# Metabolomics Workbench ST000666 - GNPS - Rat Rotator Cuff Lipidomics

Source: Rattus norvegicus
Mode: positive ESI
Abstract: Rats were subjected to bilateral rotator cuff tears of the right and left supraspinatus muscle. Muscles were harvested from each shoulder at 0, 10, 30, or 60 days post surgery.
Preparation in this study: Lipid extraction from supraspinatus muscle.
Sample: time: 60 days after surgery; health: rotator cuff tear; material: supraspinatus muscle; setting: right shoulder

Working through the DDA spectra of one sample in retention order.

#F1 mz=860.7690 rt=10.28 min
549.4870 (166) C35H65O4+
551.5013 (400) C35H67O4+
561.4858 (137) C36H65O4+
563.5027 (188) C36H67O4+
575.5012 (882) C37H67O4+
577.5177 (169) C37H69O4+
587.5016 (126) C38H67O4+
601.5166 (127) C39H69O4+
603.5328 (153) C39H71O4+
860.7672 (999) C54H102NO6+ (precursor)
Best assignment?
triacylglycerol; TG 51:3; C54H98O6; [M+NH4]+.

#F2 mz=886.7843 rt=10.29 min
575.5014 (215) C37H67O4+
577.5165 (176) C37H69O4+
587.5025 (131) C38H67O4+
589.5173 (445) C38H69O4+
591.5328 (42) C38H71O4+
599.5022 (256) C39H67O4+
601.5170 (305) C39H69O4+
603.5321 (69) C39H71O4+
869.7578 (151) C56H101O6+ loss of NH3
886.7830 (999) C56H104NO6+ (precursor)
Best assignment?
Level 3: TG 53:4 | C56H100O6 | [M+NH4]+. Only the total of carbons and double bonds is known.

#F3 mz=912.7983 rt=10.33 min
551.5026 (71) C35H67O4+
577.5190 (340) C37H69O4+
599.5034 (459) C39H67O4+
601.5186 (539) C39H69O4+
615.5345 (184) C40H71O4+
625.5180 (197) C41H69O4+
881.7574 (173) C57H101O6+ loss of CH5N
895.7752 (111) C58H103O6+ loss of NH3
898.7844 (636) C57H104NO6+ loss of CH2
912.8007 (999) C58H106NO6+ (precursor)
Annotation?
The ion is C58H106NO6+. Class: Glycerolipids.

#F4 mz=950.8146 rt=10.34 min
313.2543 (24) C22H33O+
601.5187 (71) C39H69O4+
603.5336 (237) C39H71O4+
629.5497 (70) C41H73O4+
649.5183 (105) C43H69O4+
651.5342 (185) C43H71O4+
653.5503 (127) C43H73O4+
933.7906 (199) C61H105O6+ loss of NH3
948.8005 (83)
950.8151 (999) C61H108NO6+ (precursor)
What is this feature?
The ion is C61H108NO6+. Class: Glycerolipids.

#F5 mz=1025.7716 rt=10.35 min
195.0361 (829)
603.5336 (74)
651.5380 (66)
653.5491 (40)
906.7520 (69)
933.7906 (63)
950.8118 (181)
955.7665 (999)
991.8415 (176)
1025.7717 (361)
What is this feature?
No annotation.

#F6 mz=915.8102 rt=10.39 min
59.0640 (84)
263.2379 (19) C18H31O+
265.2527 (22) C18H33O+
339.2903 (18) C21H39O3+
599.5031 (132)
601.5176 (347)
603.5328 (322)
627.5304 (16) C36H71N2O6+
883.7770 (22)
915.8109 (999) C57H107N2O6+ (precursor)
Identity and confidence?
The ion is C57H107N2O6+. This ion alone may not settle the call.

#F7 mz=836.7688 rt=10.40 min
535.4713 (28) C34H63O4+
537.4865 (353) C34H65O4+
549.4854 (75) C35H65O4+
551.5024 (101) C35H67O4+
563.5015 (578) C36H67O4+
565.5165 (53) C36H69O4+
577.5173 (416) C37H69O4+
591.5311 (43)
601.5182 (266)
836.7682 (999) C52H102NO6+ (precursor)
Best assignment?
Lipid: TG 49:1 (C52H98O6, [M+NH4]+). Sum composition; the individual chains are not resolved.

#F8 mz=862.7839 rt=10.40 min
561.4866 (128) C36H65O4+
563.5009 (999) C36H67O4+
565.5166 (587) C36H69O4+
575.5009 (664) C37H67O4+
577.5173 (441) C37H69O4+
589.5164 (781) C38H69O4+
591.5322 (114) C38H71O4+
603.5330 (497) C39H71O4+
845.7567 (63) C54H101O6+ loss of NH3
862.7824 (816) C54H104NO6+ (precursor)
Which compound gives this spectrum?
[M+NH4]+ of TG 51:2, C54H100O6 (rule-based lipid annotation). Only the total of carbons and double bonds is known.

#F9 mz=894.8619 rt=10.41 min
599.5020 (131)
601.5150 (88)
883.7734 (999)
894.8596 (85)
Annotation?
No annotation.

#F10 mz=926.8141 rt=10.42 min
599.4999 (672)
601.5150 (553)
603.5316 (353)
625.5171 (89) C41H69O4+
627.5311 (776)
629.5462 (999)
631.5649 (149) C41H75O4+
891.7779 (119) C59H103O5+ loss of H2O + NH3
909.7860 (752) C59H105O6+ loss of NH3
926.8120 (831) C59H108NO6+ (precursor)
Annotation?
triacylglycerol; TG 56:5; C59H104O6; [M+NH4]+. Sum composition; the individual chains are not resolved.

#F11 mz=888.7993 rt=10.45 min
263.2377 (69) C18H31O+
575.5012 (254) C37H67O4+
587.5015 (168) C38H67O4+
589.5147 (775)
591.5296 (754)
601.5152 (999)
603.5306 (343)
615.5322 (269) C40H71O4+
871.7721 (253) C56H103O6+ loss of NH3
888.7970 (440) C56H106NO6+ (precursor)
Annotation?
triacylglycerol; TG 53:3; C56H102O6; [M+NH4]+. Sum composition; the individual chains are not resolved.

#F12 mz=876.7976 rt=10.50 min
575.5001 (296)
577.5156 (999)
578.5308 (163)
578.9136 (182)
579.0943 (164)
579.2869 (153)
603.5308 (727)
605.5424 (168)
859.7731 (179) C55H103O6+ loss of NH3
876.7972 (314) C55H106NO6+ (precursor)
Which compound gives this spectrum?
triacylglycerol; TG 52:2; C55H102O6; [M+NH4]+.

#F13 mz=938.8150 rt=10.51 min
577.5172 (437) C37H69O4+
591.5300 (41)
593.5468 (243)
603.5337 (259) C39H71O4+
617.5513 (40) C40H73O4+
623.5004 (42) C41H67O4+
651.5342 (48) C43H71O4+
893.7585 (719) C58H101O6+ loss of C2H7N
921.7968 (55) C60H105O6+ loss of NH3
938.8157 (999) C60H108NO6+ (precursor)
Which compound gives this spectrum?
Level 3: TG 57:6 | C60H104O6 | [M+NH4]+. Only the total of carbons and double bonds is known.

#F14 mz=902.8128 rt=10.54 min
575.5008 (278) C37H67O4+
601.5144 (754)
603.5298 (999)
604.3414 (167)
604.5674 (172) C39H74NO3+
605.1443 (251)
605.5436 (313)
629.5468 (349)
885.7865 (416) C57H105O6+ loss of NH3
902.8119 (505) C57H108NO6+ (precursor)
What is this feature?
Lipid: TG 54:3 (C57H104O6, [M+NH4]+). Sum composition; the individual chains are not resolved.

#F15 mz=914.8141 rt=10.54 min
575.5001 (67)
599.5010 (76) C39H67O4+
601.5165 (346) C39H69O4+
603.5312 (999)
605.5462 (284)
615.5331 (91) C40H71O4+
617.5491 (175) C40H73O4+
629.5489 (80) C41H73O4+
897.7892 (67) C58H105O6+ loss of NH3
914.8146 (662) C58H108NO6+ (precursor)
What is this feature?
[M+NH4]+ of TG 55:4, C58H104O6 (rule-based lipid annotation). Only the total of carbons and double bonds is known.

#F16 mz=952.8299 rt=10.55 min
603.5336 (115) C39H71O4+
605.5488 (174) C39H73O4+
617.5507 (34) C40H73O4+
631.5643 (68) C41H75O4+
651.5330 (171) C43H71O4+
653.5483 (154) C43H73O4+
655.5637 (47) C43H75O4+
914.8160 (82) C58H108NO6+ loss of C3H2
935.8043 (169) C61H107O6+ loss of NH3
952.8295 (999) C61H110NO6+ (precursor)
What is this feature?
The ion is C61H110NO6+. Class: Glycerolipids.

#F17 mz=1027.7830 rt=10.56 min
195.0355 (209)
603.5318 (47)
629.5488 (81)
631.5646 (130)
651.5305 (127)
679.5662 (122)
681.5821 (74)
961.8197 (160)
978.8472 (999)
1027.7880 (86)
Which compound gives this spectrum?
Unassigned.

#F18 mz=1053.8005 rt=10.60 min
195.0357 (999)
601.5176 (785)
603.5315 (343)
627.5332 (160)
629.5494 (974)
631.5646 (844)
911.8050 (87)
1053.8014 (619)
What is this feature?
Not annotated.

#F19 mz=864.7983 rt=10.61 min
551.5020 (70) C35H67O4+
563.5012 (368) C36H67O4+
565.5156 (903)
577.5154 (975)
579.5309 (82)
591.5309 (999)
605.5479 (435) C39H73O4+
864.7964 (900) C54H106NO6+ (precursor)
What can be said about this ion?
[M+NH4]+ of TG 51:1, C54H102O6 (rule-based lipid annotation). Only the total of carbons and double bonds is known.

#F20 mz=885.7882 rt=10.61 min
538.5245 (19)
563.5013 (53) C36H67O4+
565.5181 (174) C36H69O4+
577.5176 (170) C37H69O4+
591.5330 (184) C38H71O4+
601.5168 (153) C39H69O4+
603.5321 (64) C39H71O4+
605.5481 (70) C39H73O4+
867.7778 (58) C57H103O5+ loss of H2O
885.7866 (999) C57H105O6+ (precursor)
Which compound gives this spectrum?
Ion C57H105O6+, likely [M+H]+ of C57H104O6; structure open. Class: Glycerolipids.

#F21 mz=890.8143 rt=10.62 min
575.5011 (312) C37H67O4+
577.5164 (276) C37H69O4+
589.5168 (321) C38H69O4+
591.5305 (999)
593.5458 (406)
603.5309 (851)
605.5476 (110) C39H73O4+
617.5472 (496) C40H73O4+
873.7875 (87) C56H105O6+ loss of NH3
890.8115 (740) C56H108NO6+ (precursor)
Which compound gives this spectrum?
[M+NH4]+ of TG 53:2, C56H104O6 (rule-based lipid annotation).

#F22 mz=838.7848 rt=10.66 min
371.0530 (76)
537.4853 (136) C34H65O4+
551.5015 (271) C35H67O4+
563.5303 (282)
565.5175 (999) C36H69O4+
579.5336 (127) C37H71O4+
838.7829 (914) C52H104NO6+ (precursor)
Identity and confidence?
The ion is C52H104NO6+. Class: Glycerolipids.

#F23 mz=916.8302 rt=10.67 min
589.5176 (265) C38H69O4+
591.5321 (87) C38H71O4+
601.5154 (893)
603.5305 (643)
615.5330 (392) C40H71O4+
617.5464 (999)
619.5618 (908)
629.5482 (305) C41H73O4+
899.8036 (316) C58H107O6+ loss of NH3
916.8279 (878) C58H110NO6+ (precursor)
Annotation?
Level 3: TG 55:3 | C58H106O6 | [M+NH4]+.

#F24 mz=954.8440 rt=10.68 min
599.5030 (107) C39H67O4+
603.5337 (85) C39H71O4+
605.5482 (535) C39H73O4+
608.5683 (84)
627.5333 (99) C41H71O4+
653.5475 (487) C43H73O4+
655.5644 (427) C43H75O4+
657.5803 (224) C43H77O4+
937.8190 (526) C61H109O6+ loss of NH3
954.8442 (999) C61H112NO6+ (precursor)
Which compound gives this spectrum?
Level 3: TG 58:5 | C61H108O6 | [M+NH4]+.

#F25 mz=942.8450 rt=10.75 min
599.5036 (91) C39H67O4+
601.5166 (65) C39H69O4+
603.5342 (652) C39H71O4+
605.5502 (64) C39H73O4+
629.5500 (190) C41H73O4+
631.5654 (999) C41H75O4+
633.5818 (154) C41H77O4+
645.5801 (186) C42H77O4+
925.8195 (85) C60H109O6+ loss of NH3
942.8470 (858) C60H112NO6+ (precursor)
What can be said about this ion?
Level 3: TG 57:4 | C60H108O6 | [M+NH4]+. Sum composition; the individual chains are not resolved.

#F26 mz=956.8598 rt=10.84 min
599.5023 (205) C39H67O4+
601.5167 (453) C39H69O4+
629.5488 (337) C41H73O4+
631.5646 (101) C41H75O4+
655.5639 (133) C43H75O4+
657.5787 (550) C43H77O4+
659.5939 (725)
683.5958 (110) C45H79O4+
939.8353 (354) C61H111O6+ loss of NH3
956.8600 (999) C61H114NO6+ (precursor)
What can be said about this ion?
[M+NH4]+ of TG 58:4, C61H110O6 (rule-based lipid annotation).

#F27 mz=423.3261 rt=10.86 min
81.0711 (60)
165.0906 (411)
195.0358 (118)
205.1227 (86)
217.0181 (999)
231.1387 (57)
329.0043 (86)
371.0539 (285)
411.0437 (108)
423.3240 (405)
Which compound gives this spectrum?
No annotation.

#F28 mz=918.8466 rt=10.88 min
575.5022 (265) C37H67O4+
591.5333 (184) C38H71O4+
603.5311 (907)
605.5469 (387)
617.5468 (796)
619.5623 (999)
621.5781 (656)
631.5637 (219) C41H75O4+
645.5796 (309) C42H77O4+
918.8426 (912) C58H112NO6+ (precursor)
Identity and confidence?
triacylglycerol; TG 55:2; C58H108O6; [M+NH4]+. Only the total of carbons and double bonds is known.

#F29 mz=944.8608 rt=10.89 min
575.5016 (102) C37H67O4+
601.5172 (375) C39H69O4+
603.5331 (162) C39H71O4+
617.5487 (307) C40H73O4+
619.5646 (140) C40H75O4+
629.5488 (205) C41H73O4+
645.5790 (508) C42H77O4+
647.5945 (486) C42H79O4+
927.8337 (131) C60H111O6+ loss of NH3
944.8582 (999) C60H114NO6+ (precursor)
Annotation?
triacylglycerol; TG 57:3; C60H110O6; [M+NH4]+. Sum composition; the individual chains are not resolved.

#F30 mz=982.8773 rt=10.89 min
599.5010 (379) C39H67O4+
601.5162 (48) C39H69O4+
633.5785 (40) C41H77O4+
681.5794 (44) C45H77O4+
683.5946 (122) C45H79O4+
685.6094 (567)
687.6269 (71) C45H83O4+
961.8170 (182)
965.8500 (325) C63H113O6+ loss of NH3
982.8754 (999) C63H116NO6+ (precursor)
Which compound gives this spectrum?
Lipid: TG 60:5 (C63H112O6, [M+NH4]+).

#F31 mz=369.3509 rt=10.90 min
135.1178 (47) C10H15+
147.1163 (108) C11H15+
149.1322 (41) C11H17+
161.1326 (104) C12H17+
175.1481 (46) C13H19+ loss of C14H26
203.1808 (25) C15H23+ loss of C12H22
215.1789 (36) C16H23+ loss of C11H22
243.2117 (29) C18H27+ loss of C9H18
259.2433 (24) C19H31+ loss of C8H14
369.3516 (999) C27H45+ (precursor)
What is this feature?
The ion is C27H45+. Class: Steroids and steroid derivatives.

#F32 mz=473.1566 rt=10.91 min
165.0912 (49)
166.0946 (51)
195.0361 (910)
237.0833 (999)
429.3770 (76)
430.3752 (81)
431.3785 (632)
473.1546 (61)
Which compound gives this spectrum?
Unknown.

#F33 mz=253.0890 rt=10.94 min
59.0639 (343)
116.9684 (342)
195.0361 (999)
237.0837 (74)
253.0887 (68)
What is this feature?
Not annotated.

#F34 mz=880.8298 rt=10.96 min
551.5018 (57) C35H67O4+
578.5211 (58)
579.5311 (999)
580.5369 (74)
581.5363 (47)
606.5516 (54)
607.5620 (663)
867.8040 (46)
880.8262 (805) C55H110NO6+ (precursor)
What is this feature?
[M+NH4]+ of TG 52:0, C55H106O6 (rule-based lipid annotation). Only the total of carbons and double bonds is known.

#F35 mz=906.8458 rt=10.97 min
577.5167 (342) C37H69O4+
579.5322 (237) C37H71O4+
605.5464 (999)
606.5809 (181) C39H76NO3+
606.9738 (96)
607.1664 (80)
607.5602 (414)
633.5784 (425) C41H77O4+
889.8192 (100) C57H109O6+ loss of NH3
906.8434 (526) C57H112NO6+ (precursor)
What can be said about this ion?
triacylglycerol; TG 54:1; C57H108O6; [M+NH4]+.

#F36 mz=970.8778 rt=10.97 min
599.5012 (181) C39H67O4+
603.5338 (83) C39H71O4+
605.5490 (206) C39H73O4+
631.5646 (220) C41H75O4+
633.5799 (266) C41H77O4+
659.5957 (59) C43H79O4+
671.5955 (46) C44H79O4+
673.6104 (329) C44H81O4+
953.8504 (111) C62H113O6+ loss of NH3
970.8760 (999) C62H116NO6+ (precursor)
What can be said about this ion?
Lipid: TG 59:4 (C62H112O6, [M+NH4]+). Only the total of carbons and double bonds is known.

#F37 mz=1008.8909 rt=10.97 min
599.5003 (97)
625.5168 (60) C41H69O4+
661.6102 (54) C43H81O4+
673.6110 (193) C44H81O4+
687.6246 (131)
709.6096 (34) C47H81O4+
953.8499 (49) C62H113O6+ loss of C3H5N
970.8772 (237) C62H116NO6+ loss of C3H2
991.8651 (91) C65H115O6+ loss of NH3
1008.8912 (999) C65H118NO6+ (precursor)
What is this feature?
The ion is C65H118NO6+. Class: Glycerolipids.

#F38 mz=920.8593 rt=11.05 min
577.5178 (304) C37H69O4+
591.5331 (59) C38H71O4+
593.5490 (74) C38H73O4+
605.5479 (721) C39H73O4+
607.5640 (37) C39H75O4+
619.5634 (777) C40H75O4+
621.5787 (714) C40H77O4+
633.5805 (94) C41H77O4+
647.5953 (362) C42H79O4+
920.8591 (999) C58H114NO6+ (precursor)
Which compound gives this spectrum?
Level 3: TG 55:1 | C58H110O6 | [M+NH4]+. Sum composition; the individual chains are not resolved.
